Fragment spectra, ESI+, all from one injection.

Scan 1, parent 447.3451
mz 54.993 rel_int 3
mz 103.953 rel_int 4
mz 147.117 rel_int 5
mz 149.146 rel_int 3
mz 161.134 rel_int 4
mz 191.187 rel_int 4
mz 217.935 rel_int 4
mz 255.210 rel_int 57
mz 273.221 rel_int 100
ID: Ion C28H47O4+, likely [M+H]+ of C28H46O4; structure open. (p = 0.98). RT = 7.4 min.
Chance of each structure for C28H46O4 [M+H]+: 0.14 CC1C2C(CC3C4CCC5CC(O)CCC5(C)C4CCC32C)OC12CCC(C)(CO)CO2 (in silico); 0.07 COC1CCC2(C)C(CCC3C2CCC2(C)C3CC3OC4(OCC(C)CC4O)C(C)C32)C1; 0.05 COCC1C2C(CC3C4CC(O)C5CCCCC5(C)C4CCC32C)OC12CCC(C)CO2; 0.03 COCC1C2C(CC3C4CCC5(O)CCCCC5(C)C4CCC32C)OC12CCC(C)CO2; 0.71 not listed
Peaks: 147.117 = C11H15+; 255.210 = C19H27+ (C9H20O4 lost); 273.221 = C19H29O+ (C9H18O3 lost)

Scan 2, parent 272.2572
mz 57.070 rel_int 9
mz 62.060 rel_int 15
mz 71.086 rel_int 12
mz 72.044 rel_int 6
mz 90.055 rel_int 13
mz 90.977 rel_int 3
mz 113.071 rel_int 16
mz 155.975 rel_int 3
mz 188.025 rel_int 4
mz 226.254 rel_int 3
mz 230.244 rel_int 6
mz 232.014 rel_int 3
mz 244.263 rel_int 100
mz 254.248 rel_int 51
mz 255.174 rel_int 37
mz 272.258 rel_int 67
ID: Composition C16H34NO2+; not identified further. (p = 0.99). RT = 7.6 min.
Peaks: 57.070 = C4H9+; 62.060 = C2H8NO+; 71.086 = C5H11+; 72.044 = C3H6NO+; 90.055 = C3H8NO2+ (C13H26 lost); 244.263 = C15H34NO+ (CO lost); 254.248 = C16H32NO+ (H2O lost); 272.258 = precursor

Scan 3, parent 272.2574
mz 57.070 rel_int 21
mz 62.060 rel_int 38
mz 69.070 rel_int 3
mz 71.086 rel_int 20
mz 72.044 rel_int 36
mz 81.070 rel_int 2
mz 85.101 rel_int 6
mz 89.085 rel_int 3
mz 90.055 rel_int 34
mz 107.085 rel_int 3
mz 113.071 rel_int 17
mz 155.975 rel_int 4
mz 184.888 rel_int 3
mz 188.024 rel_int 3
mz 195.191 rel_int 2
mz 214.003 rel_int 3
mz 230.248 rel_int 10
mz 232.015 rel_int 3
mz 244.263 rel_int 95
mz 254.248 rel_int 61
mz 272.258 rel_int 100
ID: Ion C16H34NO2+, likely [M+H]+ of C16H33NO2; structure open. (p = 0.86). RT = 7.5 min.
Peaks: 57.070 = C4H9+; 62.060 = C2H8NO+; 71.086 = C5H11+; 72.044 = C3H6NO+; 85.101 = C6H13+ (C10H21NO2 lost); 90.055 = C3H8NO2+ (C13H26 lost); 230.248 = C14H32NO+ (C2H2O lost); 244.263 = C15H34NO+ (CO lost); 254.248 = C16H32NO+ (H2O lost); 272.258 = precursor

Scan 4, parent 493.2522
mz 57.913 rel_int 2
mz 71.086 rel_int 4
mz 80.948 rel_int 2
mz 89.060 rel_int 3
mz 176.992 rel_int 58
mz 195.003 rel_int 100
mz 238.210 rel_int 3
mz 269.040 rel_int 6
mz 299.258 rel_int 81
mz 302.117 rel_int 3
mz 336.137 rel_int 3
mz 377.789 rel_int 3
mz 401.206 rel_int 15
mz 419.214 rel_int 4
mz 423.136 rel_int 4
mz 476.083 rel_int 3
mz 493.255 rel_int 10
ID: Lipid LPG 15:0 (C21H43O9P, [M+Na]+); chains and positions are not fixed. (p = 0.93). RT = 7.5 min.
Peaks: 176.992 = C3H7NaO5P+; 195.003 = C3H9NaO6P+; 269.040 = C6H15NaO8P+; 299.258 = C18H35O3+ (C3H8NaO6P lost); 401.206 = C18H35NaO6P+ (C3H8O3 lost); 493.255 = precursor

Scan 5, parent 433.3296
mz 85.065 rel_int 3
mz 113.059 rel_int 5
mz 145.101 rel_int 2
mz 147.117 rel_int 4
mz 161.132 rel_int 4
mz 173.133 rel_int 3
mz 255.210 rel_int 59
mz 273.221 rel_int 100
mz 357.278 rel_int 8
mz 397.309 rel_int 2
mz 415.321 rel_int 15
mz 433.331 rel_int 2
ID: Composition C27H45O4+; not identified further. (p = 1.00). RT = 7.8 min.
Peaks: 113.059 = C6H9O2+; 147.117 = C11H15+; 161.132 = C12H17+; 255.210 = C19H27+ (C8H18O4 lost); 273.221 = C19H29O+ (C8H16O3 lost); 357.278 = C24H37O2+ (C3H8O2 lost); 415.321 = C27H43O3+ (H2O lost); 433.331 = precursor

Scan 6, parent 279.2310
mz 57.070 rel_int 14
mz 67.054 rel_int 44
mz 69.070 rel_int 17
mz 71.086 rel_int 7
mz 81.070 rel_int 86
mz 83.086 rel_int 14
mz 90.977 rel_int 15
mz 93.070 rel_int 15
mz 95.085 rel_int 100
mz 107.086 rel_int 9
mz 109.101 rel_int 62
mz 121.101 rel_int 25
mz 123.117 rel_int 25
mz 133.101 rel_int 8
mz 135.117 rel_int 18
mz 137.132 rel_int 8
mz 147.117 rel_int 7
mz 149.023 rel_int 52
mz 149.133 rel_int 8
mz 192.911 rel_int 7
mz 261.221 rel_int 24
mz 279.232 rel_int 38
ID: Composition C18H31O2+; not identified further. (p = 1.00). RT = 7.5 min.
Peaks: 57.070 = C4H9+; 67.054 = C5H7+; 69.070 = C5H9+; 71.086 = C5H11+; 81.070 = C6H9+ (C12H22O2 lost); 83.086 = C6H11+ (C12H20O2 lost); 93.070 = C7H9+ (C11H22O2 lost); 95.085 = C7H11+ (C11H20O2 lost); 107.086 = C8H11+ (C10H20O2 lost); 109.101 = C8H13+ (C10H18O2 lost); 121.101 = C9H13+ (C9H18O2 lost); 123.117 = C9H15+ (C9H16O2 lost); 133.101 = C10H13+ (C8H18O2 lost); 135.117 = C10H15+ (C8H16O2 lost); 137.132 = C10H17+ (C8H14O2 lost); 147.117 = C11H15+ (C7H16O2 lost); 149.133 = C11H17+ (C7H14O2 lost); 261.221 = C18H29O+ (H2O lost); 279.232 = precursor

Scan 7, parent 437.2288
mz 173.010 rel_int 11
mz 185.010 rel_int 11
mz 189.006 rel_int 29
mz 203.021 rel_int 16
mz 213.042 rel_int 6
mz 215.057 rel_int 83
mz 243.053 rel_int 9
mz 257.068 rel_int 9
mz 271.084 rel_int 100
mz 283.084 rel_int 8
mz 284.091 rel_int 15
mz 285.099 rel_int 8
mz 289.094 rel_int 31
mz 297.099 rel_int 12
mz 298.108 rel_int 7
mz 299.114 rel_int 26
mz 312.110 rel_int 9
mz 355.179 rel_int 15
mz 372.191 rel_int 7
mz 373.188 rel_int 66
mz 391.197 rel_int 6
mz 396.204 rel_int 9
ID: Unassigned. RT = 7.9 min

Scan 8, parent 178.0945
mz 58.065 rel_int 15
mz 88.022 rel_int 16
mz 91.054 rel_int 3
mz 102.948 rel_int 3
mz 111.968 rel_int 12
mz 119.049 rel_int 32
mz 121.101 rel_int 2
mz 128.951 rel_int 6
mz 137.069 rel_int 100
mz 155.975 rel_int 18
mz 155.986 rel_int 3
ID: No confident match or formula. RT = 7.9 min

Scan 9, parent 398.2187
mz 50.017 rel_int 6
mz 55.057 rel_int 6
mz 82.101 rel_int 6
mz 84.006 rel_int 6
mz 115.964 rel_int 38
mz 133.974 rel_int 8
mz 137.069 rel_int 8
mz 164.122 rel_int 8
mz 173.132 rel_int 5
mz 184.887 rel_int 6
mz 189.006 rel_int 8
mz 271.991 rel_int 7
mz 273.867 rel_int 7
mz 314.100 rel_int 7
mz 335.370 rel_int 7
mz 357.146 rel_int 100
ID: Unknown. RT = 7.6 min

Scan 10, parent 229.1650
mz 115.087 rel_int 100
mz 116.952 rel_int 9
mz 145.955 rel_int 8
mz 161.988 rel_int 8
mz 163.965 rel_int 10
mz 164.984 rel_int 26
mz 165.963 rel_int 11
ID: Composition C10H21N4O2+; not identified further. (p = 0.99). RT = 7.9 min.
Peaks: 115.087 = C5H11N2O+ (C5H10N2O lost)

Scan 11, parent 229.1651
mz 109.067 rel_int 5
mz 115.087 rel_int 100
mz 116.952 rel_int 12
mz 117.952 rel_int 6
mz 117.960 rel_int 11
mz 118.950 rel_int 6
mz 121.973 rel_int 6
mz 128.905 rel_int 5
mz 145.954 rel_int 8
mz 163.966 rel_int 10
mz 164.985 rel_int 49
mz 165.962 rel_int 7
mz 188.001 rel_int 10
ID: Composition C10H21N4O2+; not identified further. (p = 0.99). RT = 7.5 min.
Peaks: 115.087 = C5H11N2O+ (C5H10N2O lost)

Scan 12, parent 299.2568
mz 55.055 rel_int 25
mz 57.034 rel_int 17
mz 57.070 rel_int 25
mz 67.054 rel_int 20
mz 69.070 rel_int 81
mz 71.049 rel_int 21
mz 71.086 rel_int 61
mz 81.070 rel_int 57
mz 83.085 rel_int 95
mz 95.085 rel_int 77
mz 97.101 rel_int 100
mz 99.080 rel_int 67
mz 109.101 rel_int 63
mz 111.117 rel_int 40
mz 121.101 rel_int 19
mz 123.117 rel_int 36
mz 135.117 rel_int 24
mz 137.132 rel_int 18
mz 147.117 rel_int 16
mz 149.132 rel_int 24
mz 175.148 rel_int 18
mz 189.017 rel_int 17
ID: Composition C18H35O3+; not identified further. (p = 1.00). RT = 7.8 min.
Peaks: 55.055 = C4H7+; 57.034 = C3H5O+; 57.070 = C4H9+; 67.054 = C5H7+; 69.070 = C5H9+; 71.049 = C4H7O+; 71.086 = C5H11+; 81.070 = C6H9+; 83.085 = C6H11+; 95.085 = C7H11+; 97.101 = C7H13+; 99.080 = C6H11O+; 109.101 = C8H13+ (C10H22O3 lost); 111.117 = C8H15+ (C10H20O3 lost); 121.101 = C9H13+ (C9H22O3 lost); 123.117 = C9H15+ (C9H20O3 lost); 135.117 = C10H15+ (C8H20O3 lost); 137.132 = C10H17+ (C8H18O3 lost); 147.117 = C11H15+ (C7H20O3 lost); 149.132 = C11H17+ (C7H18O3 lost)

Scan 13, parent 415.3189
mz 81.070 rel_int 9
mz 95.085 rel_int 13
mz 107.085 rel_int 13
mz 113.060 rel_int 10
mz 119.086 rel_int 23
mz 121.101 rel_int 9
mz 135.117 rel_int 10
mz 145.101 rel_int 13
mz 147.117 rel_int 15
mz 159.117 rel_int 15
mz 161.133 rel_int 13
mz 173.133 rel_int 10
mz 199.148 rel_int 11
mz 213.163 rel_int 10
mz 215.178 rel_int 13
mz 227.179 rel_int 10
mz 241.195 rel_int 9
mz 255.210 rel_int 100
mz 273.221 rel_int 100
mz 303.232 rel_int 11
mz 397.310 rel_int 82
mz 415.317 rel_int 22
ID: Level 3: related to the [M+H-2H2O]+ ion of 6a,12a-Dihydroxylithocholic acid, CC(CCC(=O)O)C1CCC2C3CC(O)C4CC(O)CCC4(C)C3CC(O)C12C, with +C3H6 (+42.0470 Da). That gives C27H43O3+. The formula is firmer than the structure. RT = 7.4 min.
Peaks: 95.085 = C7H11+; 107.085 = C8H11+; 119.086 = C9H11+; 121.101 = C9H13+; 135.117 = C10H15+; 145.101 = C11H13+; 147.117 = C11H15+; 159.117 = C12H15+; 161.133 = C12H17+; 173.133 = C13H17+; 199.148 = C15H19+; 213.163 = C16H21+; 227.179 = C17H23+ (C10H20O3 lost); 241.195 = C18H25+ (C9H18O3 lost); 255.210 = C19H27+ (C8H16O3 lost); 273.221 = C19H29O+ (C8H14O2 lost); 303.232 = C20H31O2+ (C7H12O lost); 397.310 = C27H41O2+ (H2O lost); 415.317 = precursor

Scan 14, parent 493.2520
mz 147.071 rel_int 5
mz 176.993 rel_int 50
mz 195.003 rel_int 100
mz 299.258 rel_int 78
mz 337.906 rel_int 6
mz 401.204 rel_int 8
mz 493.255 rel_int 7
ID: Lipid LPG 15:0 (C21H43O9P, [M+Na]+); chains and positions are not fixed. (p = 0.93). RT = 7.4 min.
Peaks: 176.993 = C3H7NaO5P+; 195.003 = C3H9NaO6P+; 299.258 = C18H35O3+ (C3H8NaO6P lost); 493.255 = precursor

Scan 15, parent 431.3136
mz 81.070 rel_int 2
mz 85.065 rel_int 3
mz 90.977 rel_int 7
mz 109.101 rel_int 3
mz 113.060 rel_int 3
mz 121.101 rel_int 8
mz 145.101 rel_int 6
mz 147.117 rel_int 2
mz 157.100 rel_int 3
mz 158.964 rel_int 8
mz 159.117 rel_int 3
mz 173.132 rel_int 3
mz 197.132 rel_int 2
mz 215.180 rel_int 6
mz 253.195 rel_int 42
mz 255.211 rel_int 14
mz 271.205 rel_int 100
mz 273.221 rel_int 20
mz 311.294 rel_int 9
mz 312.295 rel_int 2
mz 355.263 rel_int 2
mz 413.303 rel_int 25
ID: Composition C27H43O4+; not identified further. (p = 1.00). RT = 7.6 min.
Peaks: 121.101 = C9H13+; 145.101 = C11H13+; 215.180 = C16H23+; 253.195 = C19H25+ (C8H18O4 lost); 255.211 = C19H27+ (C8H16O4 lost); 271.205 = C19H27O+ (C8H16O3 lost); 273.221 = C19H29O+ (C8H14O3 lost); 311.294 = C20H39O2+ (C7H4O2 lost)

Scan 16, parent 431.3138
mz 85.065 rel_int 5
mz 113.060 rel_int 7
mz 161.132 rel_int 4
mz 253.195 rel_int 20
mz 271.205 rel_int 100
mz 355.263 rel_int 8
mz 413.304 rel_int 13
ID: Composition C27H43O4+; not identified further. Class: Steroids and steroid derivatives. (p = 1.00). RT = 7.9 min.
Peaks: 85.065 = C5H9O+; 113.060 = C6H9O2+; 161.132 = C12H17+; 253.195 = C19H25+ (C8H18O4 lost); 271.205 = C19H27O+ (C8H16O3 lost); 355.263 = C24H35O2+ (C3H8O2 lost); 413.304 = C27H41O3+ (H2O lost)

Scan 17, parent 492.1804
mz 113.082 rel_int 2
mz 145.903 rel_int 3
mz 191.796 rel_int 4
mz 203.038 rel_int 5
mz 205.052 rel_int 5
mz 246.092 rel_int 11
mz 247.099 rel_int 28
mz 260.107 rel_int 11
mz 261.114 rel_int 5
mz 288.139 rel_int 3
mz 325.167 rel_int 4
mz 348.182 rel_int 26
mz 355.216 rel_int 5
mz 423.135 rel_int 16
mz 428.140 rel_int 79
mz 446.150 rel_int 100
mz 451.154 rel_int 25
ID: No confident match or formula. RT = 7.8 min

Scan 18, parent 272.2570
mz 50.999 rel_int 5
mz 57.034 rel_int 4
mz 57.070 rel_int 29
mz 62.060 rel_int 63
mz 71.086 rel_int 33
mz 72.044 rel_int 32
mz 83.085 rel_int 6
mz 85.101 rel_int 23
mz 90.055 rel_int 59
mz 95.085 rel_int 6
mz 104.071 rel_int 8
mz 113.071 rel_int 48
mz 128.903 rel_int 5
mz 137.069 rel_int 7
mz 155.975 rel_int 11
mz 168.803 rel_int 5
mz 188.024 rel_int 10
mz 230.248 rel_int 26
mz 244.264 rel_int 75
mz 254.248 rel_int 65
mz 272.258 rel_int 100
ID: [M+H]+ of NAE 14:0, C16H33NO2 (rule-based lipid annotation). RT = 7.4 min.
Peaks: 57.034 = C3H5O+; 57.070 = C4H9+; 62.060 = C2H8NO+; 71.086 = C5H11+; 72.044 = C3H6NO+; 83.085 = C6H11+ (C10H23NO2 lost); 85.101 = C6H13+ (C10H21NO2 lost); 90.055 = C3H8NO2+ (C13H26 lost); 95.085 = C7H11+ (C9H23NO2 lost); 104.071 = C4H10NO2+ (C12H24 lost); 230.248 = C14H32NO+ (C2H2O lost); 244.264 = C15H34NO+ (CO lost); 254.248 = C16H32NO+ (H2O lost); 272.258 = precursor

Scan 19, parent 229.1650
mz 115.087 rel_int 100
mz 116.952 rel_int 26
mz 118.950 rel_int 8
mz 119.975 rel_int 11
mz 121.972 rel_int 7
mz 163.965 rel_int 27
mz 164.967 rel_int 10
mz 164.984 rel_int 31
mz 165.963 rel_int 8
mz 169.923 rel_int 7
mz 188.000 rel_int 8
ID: Composition C10H21N4O2+; not identified further. (p = 0.99). RT = 7.7 min.
Peaks: 115.087 = C5H11N2O+ (C5H10N2O lost)

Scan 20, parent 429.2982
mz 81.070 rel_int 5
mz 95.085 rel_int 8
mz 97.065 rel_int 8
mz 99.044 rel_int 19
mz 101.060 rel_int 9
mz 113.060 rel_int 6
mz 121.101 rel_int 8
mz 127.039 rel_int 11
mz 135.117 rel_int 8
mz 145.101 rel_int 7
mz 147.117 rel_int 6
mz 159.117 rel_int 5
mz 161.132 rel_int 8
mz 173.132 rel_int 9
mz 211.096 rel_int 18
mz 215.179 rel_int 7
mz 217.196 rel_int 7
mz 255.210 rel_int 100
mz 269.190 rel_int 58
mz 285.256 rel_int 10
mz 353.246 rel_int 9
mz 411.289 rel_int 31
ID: Composition C27H41O4+; not identified further. (p = 0.99). RT = 7.7 min.
Peaks: 81.070 = C6H9+; 95.085 = C7H11+; 97.065 = C6H9O+; 99.044 = C5H7O2+; 101.060 = C5H9O2+; 113.060 = C6H9O2+; 121.101 = C9H13+; 127.039 = C6H7O3+; 135.117 = C10H15+; 145.101 = C11H13+; 147.117 = C11H15+; 159.117 = C12H15+; 161.132 = C12H17+; 173.132 = C13H17+; 211.096 = C11H15O4+; 215.179 = C16H23+; 217.196 = C16H25+; 255.210 = C19H27+ (C8H14O4 lost); 269.190 = C19H25O+ (C8H16O3 lost); 353.246 = C24H33O2+ (C3H8O2 lost); 411.289 = C27H39O3+ (H2O lost)

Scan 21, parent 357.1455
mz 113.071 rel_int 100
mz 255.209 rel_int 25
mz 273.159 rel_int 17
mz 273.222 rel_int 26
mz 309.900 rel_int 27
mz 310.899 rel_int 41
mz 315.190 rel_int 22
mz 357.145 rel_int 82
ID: No confident match or formula. RT = 7.9 min

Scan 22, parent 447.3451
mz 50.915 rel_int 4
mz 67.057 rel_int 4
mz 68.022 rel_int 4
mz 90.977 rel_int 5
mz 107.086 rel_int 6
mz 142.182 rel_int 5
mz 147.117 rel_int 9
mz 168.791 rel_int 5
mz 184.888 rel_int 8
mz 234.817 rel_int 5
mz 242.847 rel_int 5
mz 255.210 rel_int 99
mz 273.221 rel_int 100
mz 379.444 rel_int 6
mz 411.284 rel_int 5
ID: Ion C28H47O4+, likely [M+H]+ of C28H46O4; structure open. (p = 0.95). RT = 7.5 min.
Chance of each structure for C28H46O4 [M+H]+: 0.14 CC1C2C(CC3C4CCC5CC(O)CCC5(C)C4CCC32C)OC12CCC(C)(CO)CO2 (in silico); 0.07 COC1CCC2(C)C(CCC3C2CCC2(C)C3CC3OC4(OCC(C)CC4O)C(C)C32)C1; 0.05 COCC1C2C(CC3C4CC(O)C5CCCCC5(C)C4CCC32C)OC12CCC(C)CO2; 0.03 COCC1C2C(CC3C4CCC5(O)CCCCC5(C)C4CCC32C)OC12CCC(C)CO2; 0.71 not listed
Peaks: 107.086 = C8H11+; 147.117 = C11H15+; 255.210 = C19H27+ (C9H20O4 lost); 273.221 = C19H29O+ (C9H18O3 lost)

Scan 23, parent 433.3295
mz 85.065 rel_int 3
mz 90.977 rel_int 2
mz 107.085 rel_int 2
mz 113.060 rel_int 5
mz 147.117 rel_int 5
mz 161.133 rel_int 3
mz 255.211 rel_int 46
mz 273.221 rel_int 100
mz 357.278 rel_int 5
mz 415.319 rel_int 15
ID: Composition C27H45O4+; not identified further. (p = 1.00). RT = 7.4 min.
Peaks: 113.060 = C6H9O2+; 147.117 = C11H15+; 255.211 = C19H27+ (C8H18O4 lost); 273.221 = C19H29O+ (C8H16O3 lost); 357.278 = C24H37O2+ (C3H8O2 lost); 415.319 = C27H43O3+ (H2O lost)

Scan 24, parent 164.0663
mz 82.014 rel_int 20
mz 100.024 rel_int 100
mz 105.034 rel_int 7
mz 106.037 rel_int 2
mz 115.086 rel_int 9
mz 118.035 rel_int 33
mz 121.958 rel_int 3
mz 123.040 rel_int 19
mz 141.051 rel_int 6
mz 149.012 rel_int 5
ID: Unassigned. RT = 7.4 min

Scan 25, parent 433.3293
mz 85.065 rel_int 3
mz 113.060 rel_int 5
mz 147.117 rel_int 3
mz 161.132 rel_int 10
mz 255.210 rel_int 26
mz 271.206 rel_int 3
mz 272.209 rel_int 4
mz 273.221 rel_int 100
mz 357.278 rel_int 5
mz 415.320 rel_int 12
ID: Composition C27H45O4+; not identified further. (p = 1.00). RT = 7.9 min.
Peaks: 113.060 = C6H9O2+; 161.132 = C12H17+; 255.210 = C19H27+ (C8H18O4 lost); 273.221 = C19H29O+ (C8H16O3 lost); 357.278 = C24H37O2+ (C3H8O2 lost); 415.320 = C27H43O3+ (H2O lost)

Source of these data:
Organism or sample type: Equus quagga boehmi
Mass spectrometer: Q Exactive
Material: feces
Extract: 50% methanol
Method: LC-MS/MS, Q Exactive, DDA
Dataset: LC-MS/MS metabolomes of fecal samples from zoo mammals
